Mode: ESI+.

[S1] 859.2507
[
69.0341:39
71.0499:73 C4H7O+
73.0291:119 C3H5O2+
83.0499:89 C5H7O+
85.0290:255 C4H5O2+
95.0499:43 C6H7O+
97.0290:202 C5H5O2+
111.0445:98 C6H7O2+
115.0393:175 C5H7O3+
129.0553:161 C6H9O3+
129.0635:30
133.0499:31
147.0653:89 C6H11O4+
157.0503:30
162.9166:37
225.0760:173 C11H13O5+
243.0869:59 C11H15O6+
279.1083:81 C11H19O8+
303.0501:999 C15H11O7+
334.8092:31
345.0605:60
369.0679:30
413.0867:80
431.0990:44 C21H19O10+
449.1083:162 C21H21O11+
581.1542:48
670.4120:34
746.3670:33
]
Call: Ion C37H47O23+, likely [M+H]+ of C37H46O23; structure open. Class: Flavonoids. (p = 0.99). It comes off at 283 s.

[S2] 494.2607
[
71.0498:42 C4H7O+
81.0705:30
85.0290:134 C4H5O2+
93.0704:41 C7H9+
103.0394:134 C4H7O3+
107.0860:29
127.0392:170 C6H7O3+
135.1170:119 C10H15+
145.0497:248 C6H9O4+
153.1275:999 C10H17O+
163.0601:257 C6H11O5+
187.0606:24
205.0716:21
271.0812:23
307.1023:76
]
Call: Ion C22H40NO11+, likely [M+NH4]+ of C22H36O11; structure open. (p = 0.99). It comes off at 309 s.

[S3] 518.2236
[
57.0344:40
61.0292:26
69.0343:43 C4H5O+
73.0291:106 C3H5O2+
79.0550:21
85.0290:392 C4H5O2+
85.0654:305 C5H9O+
91.0395:39
97.0289:159 C5H5O2+
99.0446:26
105.0339:94 C7H5O+
109.0285:22
115.0394:125 C5H7O3+
123.0443:999 C7H7O2+
127.0392:224 C6H7O3+
133.0497:227 C5H9O4+
145.0497:541 C6H9O4+
145.0865:24
150.0762:32
163.0391:95 C9H7O3+
163.0603:181 C6H11O5+
164.0426:53
189.0911:82 C12H13O2+
199.0972:24
229.1069:46 C11H17O5+
241.0718:26
285.0967:49
]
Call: Ion C23H36NO12+, likely [M+NH4]+ of C23H32O12; structure open. (p = 0.99). It comes off at 301 s.

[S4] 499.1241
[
163.0391:999 C9H7O3+
319.0815:191 C16H15O7+
499.1262:33 C25H23O11+ precursor
]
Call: Isochlorogenic acid A, O=C(C=Cc1ccc(O)c(O)c1)OC1CC(O)(C(=O)O)CC(OC(=O)C=Cc2ccc(O)c(O)c2)C1O or a close isomer (C25H24O12, [M+H-H2O]+). (p = 0.94). It comes off at 299 s.
Candidates, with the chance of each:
  Isochlorogenic acid A, O=C(C=Cc1ccc(O)c(O)c1)OC1CC(O)(C(=O)O)CC(OC(=O)C=Cc2ccc(O)c(O)c2)C1O as [M+H-H2O]+ (0.40)
  3,4-di-O-caffeoylquinic acid, O=C(C=Cc1ccc(O)c(O)c1)OC1CC(O)(C(=O)O)CC(O)C1OC(=O)C=Cc1ccc(O)c(O)c1 as [M+H-H2O]+ (0.06)
  Cynarin, O=C(C=Cc1ccc(O)c(O)c1)OC1CC(OC(=O)C=Cc2ccc(O)c(O)c2)(C(=O)O)CC(O)C1O as [M+H-H2O]+ (0.06)
  3,4-Dicaffeoyl-1,5-quinolactone, O=C(C=Cc1ccc(O)c(O)c1)OC1CC2(O)CC(OC2=O)C1OC(=O)C=Cc1ccc(O)c(O)c1 as [M+H]+ (0.05)
  none of these (0.43)

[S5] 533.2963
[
69.0342:159 C4H5O+
71.0499:156 C4H7O+
81.0706:383 C6H9+
85.0291:373 C4H5O2+
95.0859:293 C7H11+
97.0290:385 C5H5O2+
105.0703:178 C8H9+
107.0857:305 C8H11+
109.1017:510 C8H13+
115.0394:469 C5H7O3+
119.0859:381 C9H11+
121.1014:191 C9H13+
123.1171:387 C9H15+
125.0964:249 C8H13O+
127.0391:176 C6H7O3+
127.1123:367 C8H15O+
133.0498:513 C5H9O4+
133.1015:411 C10H13+
135.1170:935 C10H15+
143.1068:648 C8H15O2+
145.0497:204 C6H9O4+
147.1170:430 C11H15+
149.1328:196 C11H17+
161.1323:201 C12H17+
203.1797:999 C15H23+
221.1903:734 C15H25O+
335.2223:146 C20H31O4+
371.1496:144
]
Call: Ion formula C26H45O11+; adduct and structure open. (p = 0.96). It comes off at 296 s.

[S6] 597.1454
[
57.0344:81 C3H5O+
61.0293:32
69.0343:78 C4H5O+
71.0499:102 C4H7O+
73.0291:280 C3H5O2+
83.0499:53 C5H7O+
85.0290:268 C4H5O2+
97.0289:222 C5H5O2+
111.0444:73 C6H7O2+
115.0394:177 C5H7O3+
129.0549:142 C6H9O3+
133.0496:29
147.0653:71 C6H11O4+
225.0761:71 C11H13O5+
303.0504:27
319.0450:999 C15H11O8+
331.0446:114
343.0447:74
361.0557:550 C17H13O9+
385.0554:160
411.0703:99
429.0821:305 C21H17O10+
447.0927:171 C21H19O11+
465.1035:215 C21H21O12+
597.1433:29 C26H29O16+ precursor
]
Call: Ion formula C26H29O16+; adduct and structure open. (p = 1.00). It comes off at 267 s.

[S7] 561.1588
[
229.0681:13
249.0521:36 C14H10NaO3+
267.0624:23
317.0846:368 C11H18NaO9+
321.0580:25
335.0951:152 C11H20NaO10+
453.1010:115 C18H22NaO12+
517.1694:58 C24H30NaO11+ loss of CO2
561.1583:999 C25H30NaO13+ precursor
]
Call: Ion C25H30NaO13+, likely [M+Na]+ of C25H30O13; structure open. (p = 0.99). It comes off at 286 s.
Candidates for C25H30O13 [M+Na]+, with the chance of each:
  O=C(OCc1ccccc1)c1c(O)cccc1OC1OC(COC2OCC(O)C(O)C2O)C(O)C(O)C1O (in silico) (0.15)
  O=C(OCc1ccccc1)c1c(O)cccc1OC1OC(COC2OCC(O)(CO)C2O)C(O)C(O)C1O (0.08)
  none of these (0.77)

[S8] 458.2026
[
69.0344:42 C4H5O+
85.0290:463 C4H5O2+
97.0289:178 C5H5O2+
99.0442:70 C5H7O2+
103.0394:513 C4H7O3+
109.0287:139 C6H5O2+
127.0392:999 C6H7O3+
145.0496:979 C6H9O4+
163.0602:436 C6H11O5+
271.0811:117
289.0918:58 C12H17O8+
340.1659:68
458.2069:198 C21H32NO10+ precursor
]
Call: Ion C21H32NO10+, likely [M+NH4]+ of C21H28O10; structure open. (p = 0.99). It comes off at 329 s.
Candidates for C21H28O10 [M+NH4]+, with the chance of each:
  C=CCc1ccc(OC2OC(COC(=O)CC(C)(O)CC(=O)O)C(O)C(O)C2O)cc1 (in silico) (0.11)
  Longumoside B, CC(CC(=O)O)(CC(=O)O)OCC1OC(OCC=Cc2ccccc2)C(O)C(O)C1O (0.05)
  none of these (0.84)

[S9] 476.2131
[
55.0187:47 C3H3O+
57.0343:125 C3H5O+
61.0292:132 C2H5O2+
69.0342:155 C4H5O+
73.0291:999 C3H5O2+
85.0290:900 C4H5O2+
91.0395:65 C3H7O3+
97.0289:720 C5H5O2+
109.0288:59 C6H5O2+
115.0393:671 C5H7O3+
127.0392:487 C6H7O3+
133.0497:933 C5H9O4+
137.0599:86
144.0658:51
145.0497:850 C6H9O4+
150.0762:84 C5H12NO4+
162.0762:50
163.0602:207 C6H11O5+
165.0911:888 C10H13O2+
180.0868:62 C6H14NO5+
189.0910:52 C12H13O2+
193.0497:50
201.0912:58 C13H13O2+
223.0602:111 C11H11O5+
241.0708:143 C11H13O6+
243.1017:54 C15H15O3+
259.0815:120 C11H15O7+
261.1123:74 C15H17O4+
]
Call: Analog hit: Phenylethyl primeveroside | OC1COC(OCC2OC(OCCc3ccccc3)C(O)C(O)C2O)C(O)C1O | [M+NH4]+ | delta +42.0106 | +C2H2O. Formula C21H30O11, [M+NH4]+. The scaffold is a hypothesis. It comes off at 283 s.

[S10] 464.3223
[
71.0500:73 C4H7O+
73.0291:147 C3H5O2+
79.0549:173 C6H7+
81.0705:112 C6H9+
85.0290:114 C4H5O2+
93.0705:567 C7H9+
95.0862:89 C7H11+
97.0290:92 C5H5O2+
105.0704:63 C8H9+
107.0860:657 C8H11+
109.1016:115 C8H13+
115.0394:119 C5H7O3+
119.0859:204 C9H11+
123.1170:110 C9H15+
127.0391:76 C6H7O3+
127.1122:167 C8H15O+
133.0500:111 C5H9O4+
133.1014:182 C10H13+
135.1170:999 C10H15+
143.1069:162 C8H15O2+
145.0497:96 C6H9O4+
147.1168:105 C11H15+
150.0768:56 C5H12NO4+
153.1277:351 C10H17O+
161.1327:109 C12H17+
203.1797:459 C15H23+
221.1901:492 C15H25O+
249.1484:70 C15H21O3+
]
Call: Ion C23H46NO8+, likely [M+NH4]+ of C23H42O8; structure open. (p = 0.93). It comes off at 309 s.

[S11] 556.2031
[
57.0344:39
61.0292:34
69.0343:52 C4H5O+
73.0291:203 C3H5O2+
85.0290:315 C4H5O2+
91.0548:999 C7H7+
97.0289:255 C5H5O2+
115.0393:182 C5H7O3+
127.0392:157 C6H7O3+
133.0498:255 C5H9O4+
145.0497:254 C6H9O4+
163.0602:50 C6H11O5+
167.0342:28
223.0608:30
233.0447:49 C12H9O5+
241.0705:49 C11H13O6+
245.0809:112 C14H13O4+
251.0533:31
259.0812:26
268.0825:30
269.0843:38
293.0819:38
311.0916:58
323.0916:179
341.1020:96
359.1129:96 C19H19O7+
371.1127:25
389.1233:26
]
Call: Ion C25H34NO13+, likely [M+NH4]+ of C25H30O13; structure open. (p = 0.97). It comes off at 287 s.
Candidates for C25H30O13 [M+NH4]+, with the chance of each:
  O=C(OCc1ccccc1)c1cc(O)ccc1OC1OC(COC2OCC(O)C(O)C2O)C(O)C(O)C1O (in silico) (0.08)
  O=C(OCc1ccccc1)c1c(O)cccc1OC1OC(COC2OCC(O)C(O)C2O)C(O)C(O)C1O (in silico) (0.05)
  O=C(OCc1ccccc1)c1ccc(OC2OC(COC3OCC(O)C(O)C3O)C(O)C(O)C2O)cc1O (0.04)
  none of these (0.83)

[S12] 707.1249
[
153.0183:509
221.0447:52
231.0283:58
247.0237:211
259.0239:78
329.0288:64
359.0388:82
365.0291:51
369.0244:43
385.0189:85
393.0258:49
394.0312:105
407.0400:41
435.0346:70
445.0203:51
461.0129:145
463.0295:46
489.0060:74
541.0413:35
553.0422:75
559.0508:34
569.0339:119
571.0511:167
587.0460:868
597.0304:999 C26H11ClF3N5O7+•
615.0410:758 C26H13ClF3N5O8+•
633.0494:216 C24H13ClF3N8O8+ loss of C4H10O
689.1124:112 C28H21ClF3N8O8+ loss of H2O
]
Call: Best formula C28H22ClF3N8O9 as [M+H]+; not identified further. It comes off at 298 s.

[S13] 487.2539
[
69.0343:102 C4H5O+
69.0706:118 C5H9+
81.0705:246 C6H9+
83.0860:114 C6H11+
85.0290:257 C4H5O2+
93.0704:121 C7H9+
95.0860:194 C7H11+
97.0289:107 C5H5O2+
105.0187:146 C3H5O4+
107.0859:172 C8H11+
109.0287:136 C6H5O2+
109.1016:205 C8H13+
121.1015:126 C9H13+
123.1172:204 C9H15+
125.1327:211 C9H17+
127.0392:303 C6H7O3+
133.1011:89 C10H13+
135.1169:521 C10H15+
137.1323:87 C10H17+
145.0497:122 C6H9O4+
147.1171:100 C11H15+
149.1326:276 C11H17+
153.1275:282 C10H17O+
159.0288:141 C6H7O5+
203.1797:286 C15H23+
205.1951:147 C15H25+
221.1901:999 C15H25O+
231.0498:91 C9H11O7+
]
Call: Ion formula C24H39O10+; adduct and structure open. (p = 0.94). It comes off at 331 s.

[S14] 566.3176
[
71.0499:171 C4H7O+
81.0704:90 C6H9+
85.0292:79 C4H5O2+
87.0448:72 C4H7O2+
93.0704:84 C7H9+
95.0860:123 C7H11+
109.1017:75 C8H13+
115.0394:248 C5H7O3+
119.0862:65 C9H11+
121.1014:86 C9H13+
125.0965:330 C8H13O+
127.1117:122 C8H15O+
131.0853:78 C10H11+
133.0497:346 C5H9O4+
133.1011:414 C10H13+
135.1169:60 C10H15+
143.1067:892 C8H15O2+
145.0499:89 C6H9O4+
145.1013:122 C11H13+
147.1172:136 C11H15+
149.1328:161 C11H17+
159.1167:110 C12H15+
161.1328:71 C12H17+
167.1432:996 C11H19O+
184.0735:153 C9H12O4+•
201.1639:215 C15H21+
219.1744:999 C15H23O+
237.1848:225 C15H25O2+
]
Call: Ion C26H48NO12+, likely [M+NH4]+ of C26H44O12; structure open. (p = 0.98). It comes off at 291 s.

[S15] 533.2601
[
61.0293:22
69.0342:61 C4H5O+
85.0290:584 C4H5O2+
87.0446:27
91.0396:54 C3H7O3+
97.0289:162 C5H5O2+
97.0653:22
99.0445:37
109.0289:40 C6H5O2+
123.0809:37
127.0392:281 C6H7O3+
133.1012:32
135.0806:134 C9H11O+
135.1170:26
145.0497:520 C6H9O4+
163.0604:57 C6H11O5+
165.1275:222 C11H17O+
171.0657:30
175.1481:58 C13H19+
189.0759:36
191.1431:999 C13H19O+
193.1588:160 C13H21O+
207.1377:40
209.1537:171 C13H21O2+
277.0003:22
353.1961:33
371.2064:111
533.2591:314 C25H41O12+ precursor
]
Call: Ion formula C25H41O12+; adduct and structure open. (p = 0.98). It comes off at 321 s.

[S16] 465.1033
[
71.0499:241 C4H7O+
85.0290:294 C4H5O2+
129.0549:101 C6H9O3+
153.1275:37
303.0498:27
319.0450:999 C15H11O8+
361.0558:24
]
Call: Ion formula C21H21O12+; adduct and structure open. Possibly formed in the source. (p = 1.00). It comes off at 268 s.

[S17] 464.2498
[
73.0292:105 C3H5O2+
79.0550:101 C6H7+
81.0705:60
85.0290:165 C4H5O2+
93.0704:771 C7H9+
95.0863:44 C7H11+
97.0290:107 C5H5O2+
107.0860:839 C8H11+
109.1014:43
115.0393:120 C5H7O3+
119.0859:63 C9H11+
127.0391:106 C6H7O3+
127.1120:37
133.0497:177 C5H9O4+
133.1015:68
135.1170:999 C10H15+
143.1069:142
145.0497:137 C6H9O4+
147.1166:50 C11H15+
150.0766:59 C5H12NO4+
153.1275:237 C10H17O+
161.1325:35 C12H17+
163.0602:36 C6H11O5+
203.1796:160
221.1905:190
231.1385:55
249.1489:110
267.1588:91
]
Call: C21H34O10, [M+NH4]+: C1OC(OCC2OC(OCC3=CCC4CC3C4(C)C)C(O)C(O)C2O)C(O)C1(O)CO or an isomer (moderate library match). Alternative with the same formula: [(1S,5R)-6,6-Dimethylbicyclo[3.1.1]hept-2-en-2-yl]methyl 6-O-alpha-L-arabinopyranosyl-beta-D-glucopyranoside (CC1(C)C2CC=C(COC3OC(COC4OCC(O)C(O)C4O)C(O)C(O)C3O)C1C2). It comes off at 311 s.

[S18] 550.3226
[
81.0704:270 C6H9+
85.0290:352 C4H5O2+
93.0703:203 C7H9+
95.0861:429 C7H11+
97.0290:215 C5H5O2+
105.0187:223 C3H5O4+
105.0702:206 C8H9+
107.0858:289 C8H11+
109.0289:121 C6H5O2+
109.1017:466 C8H13+
115.0394:174 C5H7O3+
119.0860:375 C9H11+
121.1016:161 C9H13+
123.1169:209 C9H15+
127.0391:303 C6H7O3+
127.1122:199 C8H15O+
133.0497:170 C5H9O4+
133.1014:370 C10H13+
135.1171:510 C10H15+
145.0499:321 C6H9O4+
147.1169:413 C11H15+
149.1319:110
153.1274:177 C10H17O+
161.1326:165 C12H17+
175.1487:110 C13H19+
191.1429:109 C13H19O+
203.1796:999 C15H23+
221.1905:769 C15H25O+
]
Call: Ion C26H48NO11+, likely [M+NH4]+ of C26H44O11; structure open. (p = 0.97). It comes off at 331 s.

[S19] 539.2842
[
137.0597:33
315.2297:107 C19H32NaO2+
333.2401:28
357.1150:26
359.2191:77
377.2300:999 C20H34NaO5+
401.1415:76
419.1531:92
477.2417:28
539.2831:732 C26H44NaO10+ precursor
]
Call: Ion C26H44NaO10+, likely [M+Na]+ of C26H44O10; structure open. (p = 0.96). It comes off at 310 s.

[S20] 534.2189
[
69.0343:26
73.0292:46 C3H5O2+
85.0290:139 C4H5O2+
85.0654:208 C5H9O+
97.0290:75 C5H5O2+
115.0394:66 C5H7O3+
121.0287:60 C7H5O2+
127.0393:78 C6H7O3+
127.0757:22
133.0498:105 C5H9O4+
139.0391:999 C7H7O3+
145.0497:156 C6H9O4+
145.0861:274 C7H13O3+
163.0603:39
205.0865:25
229.1072:31
]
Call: Ion C23H36NO13+, likely [M+NH4]+ of C23H32O13; structure open. Class: Fatty Acyls. (p = 0.98). It comes off at 311 s.

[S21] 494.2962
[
64.8857:26
67.9078:32
69.0345:30
71.9112:29
73.0291:103 C3H5O2+
81.0706:999 C6H9+
85.0291:213 C4H5O2+
95.0861:92 C7H11+
97.0289:170 C5H5O2+
115.0395:136 C5H7O3+
127.0393:137 C6H7O3+
133.0498:176 C5H9O4+
137.1328:498 C10H17+
137.9811:29
145.0497:306 C6H9O4+
163.0602:126 C6H11O5+
182.1903:205 C12H24N+
187.9216:32
188.0754:33
223.0617:61 C11H11O5+
241.0703:80
259.0814:123 C11H15O7+
295.1049:36
419.3412:34
432.8637:37
453.0081:41
494.2983:218 C23H44NO10+ precursor
]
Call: Ion formula C23H44NO10+; adduct and structure open. (p = 1.00). It comes off at 319 s.

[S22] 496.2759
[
71.0499:54 C4H7O+
81.0705:589 C6H9+
85.0290:414 C4H5O2+
91.0394:21
91.0545:33
93.0704:27
95.0860:123 C7H11+
97.0289:112 C5H5O2+
107.0855:26
109.0291:24
109.1013:34
115.0390:34
127.0393:179 C6H7O3+
133.0498:54 C5H9O4+
137.1326:500 C10H17+
145.0496:534 C6H9O4+
149.1325:153 C11H17+
153.0176:20
163.0602:292 C6H11O5+
167.1432:999 C11H19O+
185.1541:51 C11H21O2+
319.0456:106
320.0482:260
325.1130:102 C12H21O10+
]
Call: Ion C22H42NO11+, likely [M+NH4]+ of C22H38O11; structure open. (p = 0.94). It comes off at 293 s.
Candidates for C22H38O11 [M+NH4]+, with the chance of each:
  Jasminoside N, CC(C)=CCCC(C)=CCOC1OC(COC2OC(CO)C(O)C(O)C2O)C(O)C(O)C1O (0.12)
  C=CC(C)(CCC=C(C)C)OC1OC(CO)C(OC2OC(CO)C(O)C(O)C2O)C(O)C1O (0.09)
  CC(C)=CCCC(C)=CCOC1OC(CO)C(OC2OC(CO)C(O)C(O)C2O)C(O)C1O (0.06)
  C=CC(C)(CCC=C(C)C)OC1OC(COC2OC(CO)C(O)C(O)C2O)C(O)C(O)C1O (in silico) (0.03)
  none of these (0.70)

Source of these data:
Sample origin: Betula papyrifera
Acquired on: Orbitrap Fusion
This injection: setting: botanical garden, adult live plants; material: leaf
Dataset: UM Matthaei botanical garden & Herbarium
